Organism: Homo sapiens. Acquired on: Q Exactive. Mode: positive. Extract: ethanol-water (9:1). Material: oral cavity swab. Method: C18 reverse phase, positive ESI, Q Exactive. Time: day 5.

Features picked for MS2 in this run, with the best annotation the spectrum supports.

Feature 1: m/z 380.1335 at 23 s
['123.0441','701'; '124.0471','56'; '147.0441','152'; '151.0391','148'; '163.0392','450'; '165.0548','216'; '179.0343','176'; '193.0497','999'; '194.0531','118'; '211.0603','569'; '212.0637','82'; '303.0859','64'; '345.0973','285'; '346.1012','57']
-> Likely formula C18H18O8 ([M+NH4]+, ion C18H22NO8+). Estimated probability 1.00.
Chance of each structure for C18H18O8 [M+NH4]+: COC(=O)Cc1c(O)cc(O)c2c1OC(c1ccc(O)c(O)c1)C(O)C2, p=0.24; other, p=0.76
Peak formulas, by exact mass: 345.0973 C18H17O7+ loss of H2O + NH3; 303.0859 C16H15O6+ loss of C2H7NO2; 211.0603 C10H11O5+; 193.0497 C10H9O4+; 179.0343 C9H7O4+; 165.0548 C9H9O3+; 163.0392 C9H7O3+; 151.0391 C8H7O3+; 147.0441 C9H7O2+; 123.0441 C7H7O2+

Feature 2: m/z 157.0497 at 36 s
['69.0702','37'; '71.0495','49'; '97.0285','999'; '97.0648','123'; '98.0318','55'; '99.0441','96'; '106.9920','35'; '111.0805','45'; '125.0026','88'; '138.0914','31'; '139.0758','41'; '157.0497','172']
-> Likely formula C7H8O4 ([M+H]+, ion C7H9O4+). Estimated probability 0.83.
Chance of each structure for C7H8O4 [M+H]+: [(2R)-4-methyl-5-oxo-2H-furan-2-yl] acetate, CC(=O)OC1C=C(C)C(=O)O1, p=0.17; 4-carboxymethyl-3-methylbut-2-en-1,4-olide, CC1=CC(=O)OC1CC(=O)O, p=0.04; other, p=0.79
Peak formulas, by exact mass: 157.0497 precursor; 99.0441 C5H7O2+ loss of C2H2O2; 97.0285 C5H5O2+ loss of C2H4O2; 71.0495 C4H7O+ loss of C3H2O3

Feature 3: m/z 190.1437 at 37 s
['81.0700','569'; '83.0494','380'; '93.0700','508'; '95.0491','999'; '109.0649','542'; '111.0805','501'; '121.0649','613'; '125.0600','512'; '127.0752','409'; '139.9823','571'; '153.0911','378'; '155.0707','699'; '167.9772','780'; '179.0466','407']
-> Composition C9H20NO3+; not identified further. Estimated probability 0.93.
Peak formulas, by exact mass: 127.0752 C7H11O2+ loss of C2H9NO; 111.0805 C7H11O+ loss of C2H9NO2; 109.0649 C7H9O+ loss of C2H11NO2; 95.0491 C6H7O+ loss of C3H13NO2; 93.0700 C7H9+ loss of C2H11NO3; 83.0494 C5H7O+; 81.0700 C6H9+

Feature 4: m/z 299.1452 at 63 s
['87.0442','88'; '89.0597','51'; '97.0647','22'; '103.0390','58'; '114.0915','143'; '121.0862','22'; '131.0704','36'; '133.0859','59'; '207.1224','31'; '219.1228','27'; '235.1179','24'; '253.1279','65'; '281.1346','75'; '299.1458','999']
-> Formula C10H22N2O8 ([M+H]+), rings plus double bonds: 1. No structure assigned.
Peak formulas, by exact mass: 299.1458 precursor; 281.1346 C10H21N2O7+ loss of H2O; 207.1224 C9H19O5+ loss of CH4N2O3; 133.0859 C6H13O3+; 131.0704 C6H11O3+; 121.0862 C5H13O3+; 114.0915 C6H12NO+; 103.0390 C4H7O3+; 97.0647 C6H9O+; 89.0597 C4H9O2+; 87.0442 C4H7O2+

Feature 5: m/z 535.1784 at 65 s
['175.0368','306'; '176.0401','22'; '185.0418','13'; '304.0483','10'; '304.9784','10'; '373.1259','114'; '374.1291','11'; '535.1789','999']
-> Composition C24H32NaO12+; not identified further. Estimated probability 0.91.
Peak formulas, by exact mass: 535.1789 precursor; 373.1259 C18H22NaO7+; 185.0418 C6H10NaO5+; 175.0368 C8H8NaO3+

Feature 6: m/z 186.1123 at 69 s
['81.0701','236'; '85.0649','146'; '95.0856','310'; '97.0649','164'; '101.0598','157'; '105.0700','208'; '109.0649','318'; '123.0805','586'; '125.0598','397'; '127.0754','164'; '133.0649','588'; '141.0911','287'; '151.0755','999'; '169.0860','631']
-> Composition C9H16NO3+; not identified further. Estimated probability 0.99.
Peak formulas, by exact mass: 169.0860 C9H13O3+ loss of NH3; 151.0755 C9H11O2+ loss of H2O + NH3; 141.0911 C8H13O2+ loss of CH3NO; 133.0649 C9H9O+ loss of 2 H2O + NH3; 127.0754 C7H11O2+ loss of C2H5NO; 125.0598 C7H9O2+ loss of C2H7NO; 109.0649 C7H9O+ loss of C2H7NO2; 105.0700 C8H9+ loss of CH7NO3; 101.0598 C5H9O2+ loss of C4H7NO; 97.0649 C6H9O+ loss of C3H7NO2; 95.0856 C7H11+ loss of C2H5NO3; 85.0649 C5H9O+; 81.0701 C6H9+

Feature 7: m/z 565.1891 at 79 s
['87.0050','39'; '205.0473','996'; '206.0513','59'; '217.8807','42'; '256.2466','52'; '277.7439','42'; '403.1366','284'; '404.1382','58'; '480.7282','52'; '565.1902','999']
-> Likely formula C25H34O13 ([M+Na]+, ion C25H34NaO13+). Estimated probability 0.98.
Peak formulas, by exact mass: 565.1902 precursor; 403.1366 C19H24NaO8+; 205.0473 C9H10NaO4+

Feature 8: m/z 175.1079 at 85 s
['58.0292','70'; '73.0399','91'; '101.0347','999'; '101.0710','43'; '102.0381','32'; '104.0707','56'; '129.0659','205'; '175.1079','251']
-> Likely formula C7H14N2O3 ([M+H]+, ion C7H15N2O3+). Estimated probability 0.86.
Chance of each structure for C7H14N2O3 [M+H]+: 4,5-diethoxyimidazolidin-2-one, CCOC1NC(=O)NC1OCC, p=0.34; other, p=0.66
Peak formulas, by exact mass: 175.1079 precursor; 129.0659 C5H9N2O2+ loss of C2H6O; 104.0707 C4H10NO2+ loss of C3H5NO; 101.0710 C4H9N2O+ loss of C3H6O2; 101.0347 C3H5N2O2+ loss of C4H10O; 73.0399 C2H5N2O+; 58.0292 C2H4NO+

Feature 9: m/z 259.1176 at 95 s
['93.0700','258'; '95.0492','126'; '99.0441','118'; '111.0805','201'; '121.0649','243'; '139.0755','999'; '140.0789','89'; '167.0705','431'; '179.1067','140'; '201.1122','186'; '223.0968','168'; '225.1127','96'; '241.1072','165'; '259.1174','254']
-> Tentative composition C12H19O6+. Estimated probability 0.77.
Peak formulas, by exact mass: 259.1174 precursor; 241.1072 C12H17O5+ loss of H2O; 223.0968 C12H15O4+ loss of 2 H2O; 201.1122 C10H17O4+ loss of C2H2O2; 179.1067 C11H15O2+ loss of CH4O4; 167.0705 C9H11O3+ loss of C3H8O3; 139.0755 C8H11O2+; 121.0649 C8H9O+; 111.0805 C7H11O+; 99.0441 C5H7O2+; 95.0492 C6H7O+; 93.0700 C7H9+

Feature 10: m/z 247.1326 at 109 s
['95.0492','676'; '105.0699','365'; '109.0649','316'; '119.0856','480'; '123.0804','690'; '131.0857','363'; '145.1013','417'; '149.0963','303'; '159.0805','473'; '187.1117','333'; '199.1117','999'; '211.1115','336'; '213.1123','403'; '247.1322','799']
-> Composition C15H19O3+; not identified further. Estimated probability 1.00.
Peak formulas, by exact mass: 247.1322 precursor; 211.1115 C15H15O+ loss of 2 H2O; 199.1117 C14H15O+ loss of CH4O2; 187.1117 C13H15O+ loss of C2H4O2; 159.0805 C11H11O+ loss of C4H8O2; 149.0963 C10H13O+ loss of C5H6O2; 145.1013 C11H13+; 131.0857 C10H11+; 119.0856 C9H11+; 109.0649 C7H9O+; 105.0699 C8H9+; 95.0492 C6H7O+

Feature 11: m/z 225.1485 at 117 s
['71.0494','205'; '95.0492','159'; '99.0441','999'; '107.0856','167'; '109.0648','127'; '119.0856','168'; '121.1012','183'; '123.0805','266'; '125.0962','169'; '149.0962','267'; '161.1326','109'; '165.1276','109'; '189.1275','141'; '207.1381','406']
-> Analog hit: 7-methylidene-10-oxo-4-propan-2-ylundec-5-enoic acid | C=C(C=CC(CCC(=O)O)C(C)C)CCC(C)=O | [M+H]+ | delta -28.0313 | -C2H4. Formula C13H20O3, [M+H]+. The scaffold is a hypothesis.
Peak formulas, by exact mass: 207.1381 C13H19O2+ loss of H2O; 189.1275 C13H17O+ loss of 2 H2O; 165.1276 C11H17O+ loss of C2H4O2; 161.1326 C12H17+ loss of CH2O2 + H2O; 149.0962 C10H13O+ loss of C3H8O2; 121.1012 C9H13+; 119.0856 C9H11+; 109.0648 C7H9O+; 107.0856 C8H11+; 99.0441 C5H7O2+; 95.0492 C6H7O+

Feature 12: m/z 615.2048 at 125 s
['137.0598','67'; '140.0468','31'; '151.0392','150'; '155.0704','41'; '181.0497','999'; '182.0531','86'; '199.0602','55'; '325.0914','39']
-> Composition C31H35O13+; not identified further. Estimated probability 0.95.
Peak formulas, by exact mass: 199.0602 C9H11O5+; 181.0497 C9H9O4+; 155.0704 C8H11O3+; 151.0392 C8H7O3+; 137.0598 C8H9O2+

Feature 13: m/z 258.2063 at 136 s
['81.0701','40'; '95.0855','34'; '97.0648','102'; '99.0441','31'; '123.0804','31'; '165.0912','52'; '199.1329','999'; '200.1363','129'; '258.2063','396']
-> Composition C14H28NO3+; not identified further. Estimated probability 0.95.
Chance of each structure for C14H28NO3 [M]+: CC(=O)CCCCCCC(=O)OCC[N+](C)(C)C (in silico), p=0.12; C[N+](C)(C)CCOC(=O)CCCCCCCC=O (in silico), p=0.05; other, p=0.83
Peak formulas, by exact mass: 258.2063 precursor; 199.1329 C11H19O3+ loss of C3H9N; 97.0648 C6H9O+; 81.0701 C6H9+

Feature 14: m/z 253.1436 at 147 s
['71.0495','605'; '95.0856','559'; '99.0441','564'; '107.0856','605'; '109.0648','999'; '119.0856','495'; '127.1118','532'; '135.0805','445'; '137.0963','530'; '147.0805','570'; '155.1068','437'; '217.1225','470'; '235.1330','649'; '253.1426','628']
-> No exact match. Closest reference: artemisinin, CC1CCC2C(C)C(=O)OC3OC4(C)CCC1C32OO4 ([M+H-H2O]+ 265.1434), shifted by -12.0000 (-C). Ion formula C14H21O4+. Treat the relationship as a lead only.
Peak formulas, by exact mass: 253.1426 precursor; 235.1330 C14H19O3+ loss of H2O; 217.1225 C14H17O2+ loss of 2 H2O; 147.0805 C10H11O+; 137.0963 C9H13O+; 135.0805 C9H11O+; 119.0856 C9H11+; 109.0648 C7H9O+; 107.0856 C8H11+; 95.0856 C7H11+; 71.0495 C4H7O+

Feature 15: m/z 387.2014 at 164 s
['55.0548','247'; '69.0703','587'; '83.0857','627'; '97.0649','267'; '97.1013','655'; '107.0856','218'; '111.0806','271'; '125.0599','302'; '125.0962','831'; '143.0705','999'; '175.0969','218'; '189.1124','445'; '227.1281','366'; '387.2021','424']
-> Composition C19H31O8+; not identified further. Estimated probability 0.96.
Peak formulas, by exact mass: 387.2021 precursor; 227.1281 C12H19O4+; 189.1124 C9H17O4+; 175.0969 C8H15O4+; 143.0705 C7H11O3+; 125.0599 C7H9O2+; 111.0806 C7H11O+; 107.0856 C8H11+; 97.1013 C7H13+; 97.0649 C6H9O+; 83.0857 C6H11+; 69.0703 C5H9+; 55.0548 C4H7+

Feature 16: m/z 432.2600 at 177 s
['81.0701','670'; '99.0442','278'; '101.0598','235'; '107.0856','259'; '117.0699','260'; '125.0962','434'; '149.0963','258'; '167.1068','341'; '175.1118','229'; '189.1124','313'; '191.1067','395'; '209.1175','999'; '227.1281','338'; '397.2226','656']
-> Likely formula C21H34O8 ([M+NH4]+, ion C21H38NO8+). Estimated probability 0.98.
Peak formulas, by exact mass: 397.2226 C21H33O7+ loss of H2O + NH3; 227.1281 C12H19O4+; 209.1175 C12H17O3+; 191.1067 C12H15O2+; 189.1124 C9H17O4+; 175.1118 C12H15O+; 167.1068 C10H15O2+; 149.0963 C10H13O+; 117.0699 C9H9+; 107.0856 C8H11+; 101.0598 C5H9O2+; 99.0442 C5H7O2+; 81.0701 C6H9+

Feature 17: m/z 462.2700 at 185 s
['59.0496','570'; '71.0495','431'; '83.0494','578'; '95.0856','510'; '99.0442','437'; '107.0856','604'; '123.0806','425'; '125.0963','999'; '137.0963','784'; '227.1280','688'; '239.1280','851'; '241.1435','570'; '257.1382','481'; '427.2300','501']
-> Likely formula C22H36O9 ([M+NH4]+, ion C22H40NO9+). Estimated probability 0.93.
Peak formulas, by exact mass: 257.1382 C13H21O5+; 241.1435 C13H21O4+; 239.1280 C13H19O4+; 227.1280 C12H19O4+; 137.0963 C9H13O+; 107.0856 C8H11+; 99.0442 C5H7O2+; 95.0856 C7H11+; 83.0494 C5H7O+; 71.0495 C4H7O+; 59.0496 C3H7O+

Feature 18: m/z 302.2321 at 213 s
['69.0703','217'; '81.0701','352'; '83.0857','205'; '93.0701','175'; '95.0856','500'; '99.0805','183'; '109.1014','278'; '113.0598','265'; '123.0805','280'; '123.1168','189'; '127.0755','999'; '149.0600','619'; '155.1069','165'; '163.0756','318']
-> Precursor ion composition C16H32NO4+; no structure assigned.
Peak formulas, by exact mass: 163.0756 C10H11O2+; 155.1069 C9H15O2+; 149.0600 C9H9O2+; 127.0755 C7H11O2+; 123.1168 C9H15+; 113.0598 C6H9O2+; 109.1014 C8H13+; 99.0805 C6H11O+; 95.0856 C7H11+; 93.0701 C7H9+; 83.0857 C6H11+; 81.0701 C6H9+; 69.0703 C5H9+

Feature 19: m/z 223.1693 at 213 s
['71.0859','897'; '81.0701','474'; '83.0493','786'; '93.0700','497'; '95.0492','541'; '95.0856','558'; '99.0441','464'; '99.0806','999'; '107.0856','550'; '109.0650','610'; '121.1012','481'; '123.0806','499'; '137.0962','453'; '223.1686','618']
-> Composition C14H23O2+; not identified further. Estimated probability 1.00.
Peak formulas, by exact mass: 223.1686 precursor; 137.0962 C9H13O+ loss of C5H10O; 121.1012 C9H13+; 109.0650 C7H9O+; 107.0856 C8H11+; 99.0806 C6H11O+; 99.0441 C5H7O2+; 95.0856 C7H11+; 95.0492 C6H7O+; 93.0700 C7H9+; 83.0493 C5H7O+; 81.0701 C6H9+; 71.0859 C5H11+

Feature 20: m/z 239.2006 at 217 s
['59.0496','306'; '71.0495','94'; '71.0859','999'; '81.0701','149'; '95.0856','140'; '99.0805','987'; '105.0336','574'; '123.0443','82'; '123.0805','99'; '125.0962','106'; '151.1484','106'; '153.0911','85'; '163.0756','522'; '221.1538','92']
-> Composition C15H27O2+; not identified further. Estimated probability 0.99.
Peak formulas, by exact mass: 153.0911 C9H13O2+ loss of C6H14; 151.1484 C11H19+ loss of C4H8O2; 99.0805 C6H11O+; 95.0856 C7H11+; 81.0701 C6H9+; 71.0859 C5H11+; 71.0495 C4H7O+; 59.0496 C3H7O+

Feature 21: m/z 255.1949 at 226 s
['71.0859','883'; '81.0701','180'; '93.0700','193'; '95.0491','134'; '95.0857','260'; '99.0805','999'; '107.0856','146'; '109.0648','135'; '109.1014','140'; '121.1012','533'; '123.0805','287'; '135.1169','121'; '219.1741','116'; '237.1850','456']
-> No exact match. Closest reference: FA 18:2;O ([M+H]+ 297.2424), shifted by -42.0470 (-C3H6). Formula C15H26O3, [M+H]+. Likely change: C3H6 fewer (shorter chain). The formula is firmer than the structure.
Peak formulas, by exact mass: 237.1850 C15H25O2+ loss of H2O; 219.1741 C15H23O+ loss of 2 H2O; 135.1169 C10H15+; 121.1012 C9H13+; 109.1014 C8H13+; 107.0856 C8H11+; 99.0805 C6H11O+; 95.0857 C7H11+; 93.0700 C7H9+; 81.0701 C6H9+; 71.0859 C5H11+

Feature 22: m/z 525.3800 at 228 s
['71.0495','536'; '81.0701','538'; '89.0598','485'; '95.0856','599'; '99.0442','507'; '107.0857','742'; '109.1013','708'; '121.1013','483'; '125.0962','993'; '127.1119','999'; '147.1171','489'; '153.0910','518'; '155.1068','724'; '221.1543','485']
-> Likely formula C30H52O7 ([M+H]+, ion C30H53O7+). Estimated probability 0.91.
Peak formulas, by exact mass: 221.1543 C14H21O2+; 155.1068 C9H15O2+; 153.0910 C9H13O2+; 147.1171 C11H15+; 127.1119 C8H15O+; 121.1013 C9H13+; 109.1013 C8H13+; 107.0857 C8H11+; 99.0442 C5H7O2+; 95.0856 C7H11+; 81.0701 C6H9+; 71.0495 C4H7O+

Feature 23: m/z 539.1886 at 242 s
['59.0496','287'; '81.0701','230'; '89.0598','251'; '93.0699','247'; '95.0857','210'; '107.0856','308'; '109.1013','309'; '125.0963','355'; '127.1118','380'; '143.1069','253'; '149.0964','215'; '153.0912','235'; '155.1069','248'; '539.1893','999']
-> Likely formula C27H32O10 ([M+Na]+, ion C27H32NaO10+). This ion alone may not settle the call. Estimated probability 0.91.
Peak formulas, by exact mass: 539.1893 precursor; 155.1069 C9H15O2+; 153.0912 C9H13O2+; 149.0964 C10H13O+; 143.1069 C8H15O2+; 127.1118 C8H15O+; 109.1013 C8H13+; 107.0856 C8H11+; 95.0857 C7H11+; 93.0699 C7H9+; 89.0598 C4H9O2+; 81.0701 C6H9+; 59.0496 C3H7O+

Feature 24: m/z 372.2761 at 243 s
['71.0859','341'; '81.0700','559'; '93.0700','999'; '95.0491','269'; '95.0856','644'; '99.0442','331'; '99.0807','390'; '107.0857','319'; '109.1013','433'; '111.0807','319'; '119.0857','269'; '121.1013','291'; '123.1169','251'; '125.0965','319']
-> Tentative composition C20H38NO5+. Estimated probability 0.79.
Peak formulas, by exact mass: 123.1169 C9H15+; 121.1013 C9H13+; 119.0857 C9H11+; 111.0807 C7H11O+; 109.1013 C8H13+; 107.0857 C8H11+; 99.0807 C6H11O+; 99.0442 C5H7O2+; 95.0856 C7H11+; 95.0491 C6H7O+; 93.0700 C7H9+; 81.0700 C6H9+; 71.0859 C5H11+

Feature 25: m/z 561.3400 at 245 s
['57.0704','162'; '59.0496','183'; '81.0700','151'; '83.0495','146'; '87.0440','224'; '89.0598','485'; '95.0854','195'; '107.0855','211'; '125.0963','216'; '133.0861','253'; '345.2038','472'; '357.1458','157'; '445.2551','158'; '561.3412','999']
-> Likely formula C30H50O8 ([M+Na]+, ion C30H50NaO8+). Estimated probability 0.94.
Peak formulas, by exact mass: 561.3412 precursor; 445.2551 C24H38NaO6+; 345.2038 C19H30NaO4+; 107.0855 C8H11+; 95.0854 C7H11+; 87.0440 C4H7O2+; 83.0495 C5H7O+; 81.0700 C6H9+; 59.0496 C3H7O+; 57.0704 C4H9+

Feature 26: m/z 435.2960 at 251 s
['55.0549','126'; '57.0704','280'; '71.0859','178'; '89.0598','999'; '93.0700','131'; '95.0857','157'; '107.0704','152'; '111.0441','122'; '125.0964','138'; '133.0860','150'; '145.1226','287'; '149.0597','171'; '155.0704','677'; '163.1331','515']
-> C22H42O8, [M+H]+: Bis[2-(2-butoxyethoxy)ethyl] hexandioate or an isomer (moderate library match). CCCCOCCOCCOC(=O)CCCCC(=O)OCCOCCOCCCC.
Peak formulas, by exact mass: 163.1331 C8H19O3+; 155.0704 C8H11O3+; 145.1226 C8H17O2+; 111.0441 C6H7O2+; 107.0704 C4H11O3+; 89.0598 C4H9O2+; 57.0704 C4H9+; 55.0549 C4H7+

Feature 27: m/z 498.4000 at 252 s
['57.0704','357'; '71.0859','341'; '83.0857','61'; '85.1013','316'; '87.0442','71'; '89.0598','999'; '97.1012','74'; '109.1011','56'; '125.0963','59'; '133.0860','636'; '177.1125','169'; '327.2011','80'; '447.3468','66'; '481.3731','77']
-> Likely formula C25H52O8 ([M+NH4]+, ion C25H56NO8+). Estimated probability 0.98.
Chance of each structure for C25H52O8 [M+NH4]+: CCCCCCCCCCCOCCOCCOCCOCCOCCOCCOCCO, p=0.47; other, p=0.53
Peak formulas, by exact mass: 481.3731 C25H53O8+ loss of NH3; 327.2011 C14H31O8+; 177.1125 C8H17O4+; 133.0860 C6H13O3+; 109.1011 C8H13+; 97.1012 C7H13+; 89.0598 C4H9O2+; 87.0442 C4H7O2+; 85.1013 C6H13+; 83.0857 C6H11+; 71.0859 C5H11+; 57.0704 C4H9+

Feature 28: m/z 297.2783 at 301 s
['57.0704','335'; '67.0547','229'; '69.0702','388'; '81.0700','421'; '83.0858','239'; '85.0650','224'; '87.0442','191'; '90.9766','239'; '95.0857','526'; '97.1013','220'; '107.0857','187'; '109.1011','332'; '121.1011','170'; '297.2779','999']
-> Likely formula C19H36O2 ([M+H]+, ion C19H37O2+). Estimated probability 0.74.
Peak formulas, by exact mass: 297.2779 precursor; 121.1011 C9H13+; 109.1011 C8H13+; 107.0857 C8H11+; 97.1013 C7H13+; 95.0857 C7H11+; 87.0442 C4H7O2+; 85.0650 C5H9O+; 83.0858 C6H11+; 81.0700 C6H9+; 69.0702 C5H9+; 67.0547 C5H7+; 57.0704 C4H9+
